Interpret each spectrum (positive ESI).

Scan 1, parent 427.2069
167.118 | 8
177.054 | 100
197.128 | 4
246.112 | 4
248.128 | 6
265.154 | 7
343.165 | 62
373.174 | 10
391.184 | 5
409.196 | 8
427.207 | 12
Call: Ion C20H31N2O8+, likely [M+H]+ of C20H30N2O8; structure open. Confidence 0.98. RT 117 s.
Structure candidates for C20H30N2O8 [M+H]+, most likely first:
  COc1cc(C=CC(=O)NCCCCNCC(=O)C(O)C(O)C(O)CO)ccc1O (in silico) (22%)
  none of these (78%)
Peak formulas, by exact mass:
  167.118 C9H15N2O+
  177.054 C10H9O3+
  197.128 C10H17N2O2+
  246.112 C14H16NO3+
  248.128 C14H18NO3+
  265.154 C14H21N2O3+
  343.165 C19H23N2O4+ loss of CH8O4
  409.196 C20H29N2O7+ loss of H2O
  427.207 precursor

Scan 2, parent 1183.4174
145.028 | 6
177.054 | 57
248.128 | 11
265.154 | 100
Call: Unassigned. RT 118 s.

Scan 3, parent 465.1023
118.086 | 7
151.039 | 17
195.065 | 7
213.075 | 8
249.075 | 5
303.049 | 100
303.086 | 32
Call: Composition C21H21O12+; not identified further. Likely class: Flavonoids. Confidence 1.00. RT 118 s.
Peak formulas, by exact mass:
  151.039 C8H7O3+
  195.065 C10H11O4+
  213.075 C10H13O5+
  249.075 C13H13O5+
  303.049 C15H11O7+
  303.086 C16H15O6+

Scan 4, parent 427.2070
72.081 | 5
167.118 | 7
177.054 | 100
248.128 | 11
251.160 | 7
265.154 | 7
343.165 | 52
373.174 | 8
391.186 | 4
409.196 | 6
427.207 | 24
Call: Ion C20H31N2O8+, likely [M+H]+ of C20H30N2O8; structure open. Confidence 0.98. RT 119 s.
Structure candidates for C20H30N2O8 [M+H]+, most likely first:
  COc1cc(C=CC(=O)NCCCCNCC(=O)C(O)C(O)C(O)CO)ccc1O (in silico) (22%)
  none of these (78%)
Peak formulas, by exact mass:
  72.081 C4H10N+
  167.118 C9H15N2O+
  177.054 C10H9O3+
  248.128 C14H18NO3+
  251.160 C10H23N2O5+
  265.154 C14H21N2O3+
  343.165 C19H23N2O4+ loss of CH8O4
  391.186 C20H27N2O6+ loss of 2 H2O
  409.196 C20H29N2O7+ loss of H2O
  427.207 precursor

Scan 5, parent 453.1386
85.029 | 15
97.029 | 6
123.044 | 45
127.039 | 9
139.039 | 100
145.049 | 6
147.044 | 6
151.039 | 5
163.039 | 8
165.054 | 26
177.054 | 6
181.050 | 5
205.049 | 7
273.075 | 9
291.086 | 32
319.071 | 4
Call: Ion C21H25O11+, likely [M+H]+ of C21H24O11; structure open. Confidence 0.96. RT 119 s.
Structure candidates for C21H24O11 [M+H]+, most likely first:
  Catechin 7-O-glucopyranoside, OCC1OC(Oc2cc(O)c3c(c2)OC(c2ccc(O)c(O)c2)C(O)C3)C(O)C(O)C1O (50%)
  Catechin-5-O-glucoside, OCC1OC(Oc2cc(O)cc3c2CC(O)C(c2ccc(O)c(O)c2)O3)C(O)C(O)C1O (17%)
  Catechin 4'-O-glucopyranoside, OCC1OC(Oc2ccc(C3Oc4cc(O)cc(O)c4CC3O)cc2O)C(O)C(O)C1O (7%)
  Catechin 3'-glucoside, OCC1OC(Oc2cc(C3Oc4cc(O)cc(O)c4CC3O)ccc2O)C(O)C(O)C1O (5%)
  none of these (21%)
Peak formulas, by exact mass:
  85.029 C4H5O2+
  97.029 C5H5O2+
  123.044 C7H7O2+
  127.039 C6H7O3+
  139.039 C7H7O3+
  145.049 C6H9O4+
  147.044 C9H7O2+
  151.039 C8H7O3+
  163.039 C9H7O3+
  165.054 C9H9O3+
  177.054 C10H9O3+
  181.050 C9H9O4+
  205.049 C11H9O4+
  273.075 C15H13O5+
  291.086 C15H15O6+

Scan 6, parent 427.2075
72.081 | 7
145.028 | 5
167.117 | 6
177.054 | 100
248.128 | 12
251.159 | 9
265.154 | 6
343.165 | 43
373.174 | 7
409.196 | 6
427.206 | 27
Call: Ion C20H31N2O8+, likely [M+H]+ of C20H30N2O8; structure open. Confidence 0.91. RT 119 s.
Structure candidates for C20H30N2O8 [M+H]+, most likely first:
  COc1cc(C=CC(=O)NCCCCNCC(=O)C(O)C(O)C(O)CO)ccc1O (in silico) (21%)
  none of these (79%)
Peak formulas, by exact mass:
  72.081 C4H10N+
  145.028 C9H5O2+
  167.117 C9H15N2O+
  177.054 C10H9O3+
  248.128 C14H18NO3+
  251.159 C10H23N2O5+
  265.154 C14H21N2O3+
  343.165 C19H23N2O4+ loss of CH8O4
  409.196 C20H29N2O7+ loss of H2O
  427.206 precursor

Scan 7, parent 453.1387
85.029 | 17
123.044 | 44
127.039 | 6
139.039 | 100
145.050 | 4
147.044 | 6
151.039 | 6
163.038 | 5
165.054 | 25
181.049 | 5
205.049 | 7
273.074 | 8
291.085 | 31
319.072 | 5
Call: Ion C21H25O11+, likely [M+H]+ of C21H24O11; structure open. Likely class: Flavonoids. Confidence 0.97. RT 120 s.
Structure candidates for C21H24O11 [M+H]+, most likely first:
  Catechin 7-O-glucopyranoside, OCC1OC(Oc2cc(O)c3c(c2)OC(c2ccc(O)c(O)c2)C(O)C3)C(O)C(O)C1O (50%)
  Catechin-5-O-glucoside, OCC1OC(Oc2cc(O)cc3c2CC(O)C(c2ccc(O)c(O)c2)O3)C(O)C(O)C1O (17%)
  Catechin 4'-O-glucopyranoside, OCC1OC(Oc2ccc(C3Oc4cc(O)cc(O)c4CC3O)cc2O)C(O)C(O)C1O (7%)
  Catechin 3'-glucoside, OCC1OC(Oc2cc(C3Oc4cc(O)cc(O)c4CC3O)ccc2O)C(O)C(O)C1O (5%)
  none of these (21%)
Peak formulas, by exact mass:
  85.029 C4H5O2+
  123.044 C7H7O2+
  127.039 C6H7O3+
  139.039 C7H7O3+
  145.050 C6H9O4+
  147.044 C9H7O2+
  151.039 C8H7O3+
  163.038 C9H7O3+
  165.054 C9H9O3+
  181.049 C9H9O4+
  205.049 C11H9O4+
  291.085 C15H15O6+

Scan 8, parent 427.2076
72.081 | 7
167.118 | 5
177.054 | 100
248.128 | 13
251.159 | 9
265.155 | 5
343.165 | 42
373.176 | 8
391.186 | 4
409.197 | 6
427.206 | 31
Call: Ion C20H31N2O8+, likely [M+H]+ of C20H30N2O8; structure open. Confidence 0.97. RT 120 s.
Structure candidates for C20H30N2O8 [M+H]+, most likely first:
  COc1cc(C=CC(=O)NCCCCNCC(=O)C(O)C(O)C(O)CO)ccc1O (in silico) (22%)
  none of these (78%)
Peak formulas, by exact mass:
  72.081 C4H10N+
  167.118 C9H15N2O+
  177.054 C10H9O3+
  248.128 C14H18NO3+
  251.159 C10H23N2O5+
  265.155 C14H21N2O3+
  343.165 C19H23N2O4+ loss of CH8O4
  373.176 C20H25N2O5+ loss of 3 H2O
  391.186 C20H27N2O6+ loss of 2 H2O
  409.197 C20H29N2O7+ loss of H2O
  427.206 precursor

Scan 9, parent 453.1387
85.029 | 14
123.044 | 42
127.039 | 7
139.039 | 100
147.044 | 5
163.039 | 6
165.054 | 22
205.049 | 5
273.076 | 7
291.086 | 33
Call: Ion C21H25O11+, likely [M+H]+ of C21H24O11; structure open. Confidence 0.96. RT 121 s.
Structure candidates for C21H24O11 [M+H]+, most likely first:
  Catechin 7-O-glucopyranoside, OCC1OC(Oc2cc(O)c3c(c2)OC(c2ccc(O)c(O)c2)C(O)C3)C(O)C(O)C1O (50%)
  Catechin-5-O-glucoside, OCC1OC(Oc2cc(O)cc3c2CC(O)C(c2ccc(O)c(O)c2)O3)C(O)C(O)C1O (17%)
  Catechin 4'-O-glucopyranoside, OCC1OC(Oc2ccc(C3Oc4cc(O)cc(O)c4CC3O)cc2O)C(O)C(O)C1O (7%)
  Catechin 3'-glucoside, OCC1OC(Oc2cc(C3Oc4cc(O)cc(O)c4CC3O)ccc2O)C(O)C(O)C1O (5%)
  none of these (21%)
Peak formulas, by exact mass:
  85.029 C4H5O2+
  123.044 C7H7O2+
  127.039 C6H7O3+
  139.039 C7H7O3+
  147.044 C9H7O2+
  163.039 C9H7O3+
  165.054 C9H9O3+
  205.049 C11H9O4+
  273.076 C15H13O5+
  291.086 C15H15O6+

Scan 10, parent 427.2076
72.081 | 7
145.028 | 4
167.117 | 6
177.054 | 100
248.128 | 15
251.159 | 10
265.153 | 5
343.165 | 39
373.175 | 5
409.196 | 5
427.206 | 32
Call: Ion C20H31N2O8+, likely [M+H]+ of C20H30N2O8; structure open. Confidence 0.97. RT 121 s.
Structure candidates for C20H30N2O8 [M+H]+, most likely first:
  COc1cc(C=CC(=O)NCCCCNCC(=O)C(O)C(O)C(O)CO)ccc1O (in silico) (22%)
  none of these (78%)
Peak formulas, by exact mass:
  72.081 C4H10N+
  145.028 C9H5O2+
  167.117 C9H15N2O+
  177.054 C10H9O3+
  248.128 C14H18NO3+
  251.159 C10H23N2O5+
  343.165 C19H23N2O4+ loss of CH8O4
  373.175 C20H25N2O5+ loss of 3 H2O
  409.196 C20H29N2O7+ loss of H2O
  427.206 precursor

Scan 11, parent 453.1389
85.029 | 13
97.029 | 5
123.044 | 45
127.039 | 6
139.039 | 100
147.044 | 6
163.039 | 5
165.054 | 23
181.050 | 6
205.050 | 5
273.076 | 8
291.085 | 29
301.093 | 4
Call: Ion C21H25O11+, likely [M+H]+ of C21H24O11; structure open. Likely class: Flavonoids. Confidence 0.97. RT 122 s.
Structure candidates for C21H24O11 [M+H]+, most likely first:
  Catechin 7-O-glucopyranoside, OCC1OC(Oc2cc(O)c3c(c2)OC(c2ccc(O)c(O)c2)C(O)C3)C(O)C(O)C1O (50%)
  Catechin-5-O-glucoside, OCC1OC(Oc2cc(O)cc3c2CC(O)C(c2ccc(O)c(O)c2)O3)C(O)C(O)C1O (17%)
  Catechin 4'-O-glucopyranoside, OCC1OC(Oc2ccc(C3Oc4cc(O)cc(O)c4CC3O)cc2O)C(O)C(O)C1O (7%)
  Catechin 3'-glucoside, OCC1OC(Oc2cc(C3Oc4cc(O)cc(O)c4CC3O)ccc2O)C(O)C(O)C1O (5%)
  none of these (21%)
Peak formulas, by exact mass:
  85.029 C4H5O2+
  97.029 C5H5O2+
  123.044 C7H7O2+
  127.039 C6H7O3+
  139.039 C7H7O3+
  147.044 C9H7O2+
  163.039 C9H7O3+
  165.054 C9H9O3+
  181.050 C9H9O4+
  205.050 C11H9O4+
  273.076 C15H13O5+
  291.085 C15H15O6+

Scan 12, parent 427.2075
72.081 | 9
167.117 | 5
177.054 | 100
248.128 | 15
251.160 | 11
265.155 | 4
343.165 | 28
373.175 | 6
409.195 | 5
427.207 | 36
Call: Ion C20H31N2O8+, likely [M+H]+ of C20H30N2O8; structure open. Confidence 0.97. RT 122 s.
Structure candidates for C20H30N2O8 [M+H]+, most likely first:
  COc1cc(C=CC(=O)NCCCCNCC(=O)C(O)C(O)C(O)CO)ccc1O (in silico) (22%)
  none of these (78%)
Peak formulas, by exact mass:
  72.081 C4H10N+
  167.117 C9H15N2O+
  177.054 C10H9O3+
  248.128 C14H18NO3+
  251.160 C10H23N2O5+
  265.155 C14H21N2O3+
  343.165 C19H23N2O4+ loss of CH8O4
  373.175 C20H25N2O5+ loss of 3 H2O
  427.207 precursor

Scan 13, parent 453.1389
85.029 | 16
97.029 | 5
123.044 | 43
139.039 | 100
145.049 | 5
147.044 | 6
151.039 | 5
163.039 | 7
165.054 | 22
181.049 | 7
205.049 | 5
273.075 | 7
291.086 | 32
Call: Ion C21H25O11+, likely [M+H]+ of C21H24O11; structure open. Confidence 0.97. RT 123 s.
Structure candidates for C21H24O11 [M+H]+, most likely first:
  Catechin 7-O-glucopyranoside, OCC1OC(Oc2cc(O)c3c(c2)OC(c2ccc(O)c(O)c2)C(O)C3)C(O)C(O)C1O (50%)
  Catechin-5-O-glucoside, OCC1OC(Oc2cc(O)cc3c2CC(O)C(c2ccc(O)c(O)c2)O3)C(O)C(O)C1O (17%)
  Catechin 4'-O-glucopyranoside, OCC1OC(Oc2ccc(C3Oc4cc(O)cc(O)c4CC3O)cc2O)C(O)C(O)C1O (7%)
  Catechin 3'-glucoside, OCC1OC(Oc2cc(C3Oc4cc(O)cc(O)c4CC3O)ccc2O)C(O)C(O)C1O (5%)
  none of these (21%)
Peak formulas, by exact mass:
  85.029 C4H5O2+
  97.029 C5H5O2+
  123.044 C7H7O2+
  139.039 C7H7O3+
  145.049 C6H9O4+
  147.044 C9H7O2+
  151.039 C8H7O3+
  163.039 C9H7O3+
  165.054 C9H9O3+
  181.049 C9H9O4+
  205.049 C11H9O4+
  291.086 C15H15O6+

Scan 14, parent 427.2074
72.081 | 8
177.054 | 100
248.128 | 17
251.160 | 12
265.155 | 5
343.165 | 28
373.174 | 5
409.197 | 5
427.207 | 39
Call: Ion C20H31N2O8+, likely [M+H]+ of C20H30N2O8; structure open. Confidence 0.97. RT 123 s.
Structure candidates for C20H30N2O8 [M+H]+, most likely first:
  COc1cc(C=CC(=O)NCCCCNCC(=O)C(O)C(O)C(O)CO)ccc1O (in silico) (22%)
  none of these (78%)
Peak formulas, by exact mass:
  72.081 C4H10N+
  177.054 C10H9O3+
  248.128 C14H18NO3+
  251.160 C10H23N2O5+
  265.155 C14H21N2O3+
  343.165 C19H23N2O4+ loss of CH8O4
  409.197 C20H29N2O7+ loss of H2O
  427.207 precursor

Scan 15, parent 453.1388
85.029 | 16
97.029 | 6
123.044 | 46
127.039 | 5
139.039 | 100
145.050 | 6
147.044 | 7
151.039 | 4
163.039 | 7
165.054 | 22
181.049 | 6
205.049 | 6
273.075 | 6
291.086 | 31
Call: Ion C21H25O11+, likely [M+H]+ of C21H24O11; structure open. Confidence 0.97. RT 124 s.
Structure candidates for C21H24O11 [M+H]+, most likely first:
  Catechin 7-O-glucopyranoside, OCC1OC(Oc2cc(O)c3c(c2)OC(c2ccc(O)c(O)c2)C(O)C3)C(O)C(O)C1O (50%)
  Catechin-5-O-glucoside, OCC1OC(Oc2cc(O)cc3c2CC(O)C(c2ccc(O)c(O)c2)O3)C(O)C(O)C1O (17%)
  Catechin 4'-O-glucopyranoside, OCC1OC(Oc2ccc(C3Oc4cc(O)cc(O)c4CC3O)cc2O)C(O)C(O)C1O (7%)
  Catechin 3'-glucoside, OCC1OC(Oc2cc(C3Oc4cc(O)cc(O)c4CC3O)ccc2O)C(O)C(O)C1O (5%)
  none of these (21%)
Peak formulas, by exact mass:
  85.029 C4H5O2+
  97.029 C5H5O2+
  123.044 C7H7O2+
  127.039 C6H7O3+
  139.039 C7H7O3+
  145.050 C6H9O4+
  147.044 C9H7O2+
  151.039 C8H7O3+
  163.039 C9H7O3+
  165.054 C9H9O3+
  181.049 C9H9O4+
  205.049 C11H9O4+
  273.075 C15H13O5+
  291.086 C15H15O6+

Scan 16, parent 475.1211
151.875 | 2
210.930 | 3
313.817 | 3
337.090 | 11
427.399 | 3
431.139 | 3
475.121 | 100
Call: No confident match or formula. RT 124 s.

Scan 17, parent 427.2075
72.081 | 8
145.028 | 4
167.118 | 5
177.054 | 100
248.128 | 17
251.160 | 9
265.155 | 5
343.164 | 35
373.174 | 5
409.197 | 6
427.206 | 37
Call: Ion C20H31N2O8+, likely [M+H]+ of C20H30N2O8; structure open. Confidence 0.97. RT 124 s.
Structure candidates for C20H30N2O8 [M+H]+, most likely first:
  COc1cc(C=CC(=O)NCCCCNCC(=O)C(O)C(O)C(O)CO)ccc1O (in silico) (22%)
  none of these (78%)
Peak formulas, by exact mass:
  72.081 C4H10N+
  145.028 C9H5O2+
  167.118 C9H15N2O+
  177.054 C10H9O3+
  248.128 C14H18NO3+
  251.160 C10H23N2O5+
  265.155 C14H21N2O3+
  343.164 C19H23N2O4+ loss of CH8O4
  409.197 C20H29N2O7+ loss of H2O
  427.206 precursor

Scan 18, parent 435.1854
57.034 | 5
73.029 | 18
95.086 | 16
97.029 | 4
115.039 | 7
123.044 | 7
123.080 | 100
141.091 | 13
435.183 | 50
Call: Ion formula probably C19H31O11+. Confidence 0.87. RT 124 s.
Peak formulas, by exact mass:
  57.034 C3H5O+
  73.029 C3H5O2+
  95.086 C7H11+
  97.029 C5H5O2+
  115.039 C5H7O3+
  123.044 C7H7O2+
  123.080 C8H11O+
  141.091 C8H13O2+
  435.183 precursor

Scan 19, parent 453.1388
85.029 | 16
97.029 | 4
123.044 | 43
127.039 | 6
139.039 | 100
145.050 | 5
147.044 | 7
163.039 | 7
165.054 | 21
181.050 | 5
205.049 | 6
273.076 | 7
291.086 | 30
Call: Ion C21H25O11+, likely [M+H]+ of C21H24O11; structure open. Likely class: Flavonoids. Confidence 0.97. RT 124 s.
Structure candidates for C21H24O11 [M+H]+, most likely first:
  Catechin 7-O-glucopyranoside, OCC1OC(Oc2cc(O)c3c(c2)OC(c2ccc(O)c(O)c2)C(O)C3)C(O)C(O)C1O (50%)
  Catechin-5-O-glucoside, OCC1OC(Oc2cc(O)cc3c2CC(O)C(c2ccc(O)c(O)c2)O3)C(O)C(O)C1O (17%)
  Catechin 4'-O-glucopyranoside, OCC1OC(Oc2ccc(C3Oc4cc(O)cc(O)c4CC3O)cc2O)C(O)C(O)C1O (7%)
  Catechin 3'-glucoside, OCC1OC(Oc2cc(C3Oc4cc(O)cc(O)c4CC3O)ccc2O)C(O)C(O)C1O (5%)
  none of these (21%)
Peak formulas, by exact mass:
  85.029 C4H5O2+
  97.029 C5H5O2+
  123.044 C7H7O2+
  127.039 C6H7O3+
  139.039 C7H7O3+
  145.050 C6H9O4+
  147.044 C9H7O2+
  163.039 C9H7O3+
  165.054 C9H9O3+
  181.050 C9H9O4+
  205.049 C11H9O4+
  273.076 C15H13O5+
  291.086 C15H15O6+

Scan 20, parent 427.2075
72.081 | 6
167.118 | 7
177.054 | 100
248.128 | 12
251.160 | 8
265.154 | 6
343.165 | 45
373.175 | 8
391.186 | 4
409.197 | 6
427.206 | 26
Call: Ion C20H31N2O8+, likely [M+H]+ of C20H30N2O8; structure open. Likely class: Cinnamic acids and derivatives. Confidence 0.90. RT 125 s.
Structure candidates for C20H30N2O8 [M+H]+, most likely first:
  COc1cc(C=CC(=O)NCCCCNCC(=O)C(O)C(O)C(O)CO)ccc1O (in silico) (21%)
  none of these (79%)
Peak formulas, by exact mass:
  72.081 C4H10N+
  167.118 C9H15N2O+
  177.054 C10H9O3+
  248.128 C14H18NO3+
  251.160 C10H23N2O5+
  265.154 C14H21N2O3+
  343.165 C19H23N2O4+ loss of CH8O4
  373.175 C20H25N2O5+ loss of 3 H2O
  391.186 C20H27N2O6+ loss of 2 H2O
  409.197 C20H29N2O7+ loss of H2O
  427.206 precursor

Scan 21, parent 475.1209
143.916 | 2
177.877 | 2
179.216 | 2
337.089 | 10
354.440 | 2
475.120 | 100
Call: Unknown. RT 126 s.

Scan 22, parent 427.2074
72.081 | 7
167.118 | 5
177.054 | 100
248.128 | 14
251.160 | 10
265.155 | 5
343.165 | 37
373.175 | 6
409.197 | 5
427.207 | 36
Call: Ion C20H31N2O8+, likely [M+H]+ of C20H30N2O8; structure open. Confidence 0.97. RT 126 s.
Structure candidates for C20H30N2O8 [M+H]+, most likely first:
  COc1cc(C=CC(=O)NCCCCNCC(=O)C(O)C(O)C(O)CO)ccc1O (in silico) (22%)
  none of these (78%)
Peak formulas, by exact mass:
  72.081 C4H10N+
  167.118 C9H15N2O+
  177.054 C10H9O3+
  248.128 C14H18NO3+
  251.160 C10H23N2O5+
  265.155 C14H21N2O3+
  343.165 C19H23N2O4+ loss of CH8O4
  373.175 C20H25N2O5+ loss of 3 H2O
  409.197 C20H29N2O7+ loss of H2O
  427.207 precursor

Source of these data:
Organism: Sarcococca ruscifolia
Mass spectrometer: Orbitrap Fusion
Study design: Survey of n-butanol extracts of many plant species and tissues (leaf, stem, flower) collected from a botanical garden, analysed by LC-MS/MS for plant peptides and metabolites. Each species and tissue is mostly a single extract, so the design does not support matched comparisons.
Material: stem
Setting: botanical garden, adult live plants
Dataset: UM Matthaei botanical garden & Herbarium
